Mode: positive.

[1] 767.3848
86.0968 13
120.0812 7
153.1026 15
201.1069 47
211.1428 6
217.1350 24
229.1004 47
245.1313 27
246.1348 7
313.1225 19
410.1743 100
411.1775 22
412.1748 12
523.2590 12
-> Ion C36H59N6O8S2+, likely [M+H]+ of C36H58N6O8S2; structure open. Retention 266 s.
Fragment ions: 229.1004 = C10H17N2O2S+ | 201.1069 = C9H17N2OS+ | 153.1026 = C8H13N2O+ | 120.0812 = C8H10N+ | 86.0968 = C5H12N+

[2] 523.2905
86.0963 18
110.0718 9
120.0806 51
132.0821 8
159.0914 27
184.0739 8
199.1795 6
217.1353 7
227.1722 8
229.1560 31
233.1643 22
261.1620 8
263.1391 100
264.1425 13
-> Ion C29H39N4O5+, likely [M+H]+ of C29H38N4O5; structure open. Retention 266 s.
Structure candidates for C29H38N4O5 [M+H]+, most likely first: CCC(C)C(NC(=O)C(N)Cc1ccccc1)C(=O)N1CCCC1C(=O)NC(Cc1ccccc1)C(=O)O (in silico), p=10% | CC(C)CC(NC(=O)C(N)Cc1ccccc1)C(=O)N1CCCC1C(=O)NC(Cc1ccccc1)C(=O)O (in silico), p=9% | not listed, p=81%
Fragment ions: 263.1391 = C14H19N2O3+ | 233.1643 = C14H21N2O+ | 229.1560 = C11H21N2O3+ | 159.0914 = C10H11N2+ | 120.0806 = C8H10N+ | 110.0718 = C5H8N3+ | 86.0963 = C5H12N+

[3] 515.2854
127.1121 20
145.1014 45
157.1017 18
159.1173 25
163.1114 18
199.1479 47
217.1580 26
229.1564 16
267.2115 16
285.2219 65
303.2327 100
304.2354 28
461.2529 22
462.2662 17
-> Ion formula C26H43O10+; adduct and structure open. Retention 272 s.
Fragment ions: 461.2529 = C26H37O7+ (3 H2O lost) | 303.2327 = C20H31O2+ | 285.2219 = C20H29O+ | 267.2115 = C20H27+ | 199.1479 = C15H19+ | 163.1114 = C11H15O+ | 159.1173 = C12H15+ | 157.1017 = C12H13+ | 145.1014 = C11H13+ | 127.1121 = C8H15O+

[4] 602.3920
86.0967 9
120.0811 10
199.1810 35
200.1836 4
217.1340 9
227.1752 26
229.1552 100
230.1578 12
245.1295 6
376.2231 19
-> Ion C32H52N5O6+, likely [M+H]+ of C32H51N5O6; structure open. Likely class: Polypeptides. Retention 273 s.
Fragment ions: 376.2231 = C20H30N3O4+ | 245.1295 = C14H17N2O2+ | 229.1552 = C11H21N2O3+ | 227.1752 = C12H23N2O2+ | 217.1340 = C13H17N2O+ | 199.1810 = C11H23N2O+ | 120.0811 = C8H10N+ | 86.0967 = C5H12N+

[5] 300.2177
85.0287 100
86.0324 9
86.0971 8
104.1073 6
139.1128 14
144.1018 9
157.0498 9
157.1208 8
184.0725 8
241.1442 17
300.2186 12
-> Level 3: CAR 9:1 | C16H29NO4 | [M+H]+. Retention 274 s.
Fragment ions: 300.2186 = C16H30NO4+ (precursor) | 241.1442 = C13H21O4+ (C3H9N lost) | 157.0498 = C7H9O4+ | 144.1018 = C7H14NO2+ | 139.1128 = C9H15O+ | 104.1073 = C5H14NO+ | 86.0971 = C5H12N+ | 85.0287 = C4H5O2+

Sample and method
Sample origin: Kyphosus
Acquired on: maXis
Study design: Untargeted LC-MS/MS of digesta from gut subsections of Kyphosus fish (stomach, midgut, hindgut, pyloric caeca) to describe how gut metabolomes change along the gastrointestinal tract. The design is observational, with five fish sampled at several gut positions, paired with 16S microbiota profiling.
Material: gut digesta
Extract: 50% MeOH/H2O
Gut section: midgut 1
Method: polar C18, ESI positive, DDA, maXis HD
Study: Fishgut Samples from Kona June 2019
Accession: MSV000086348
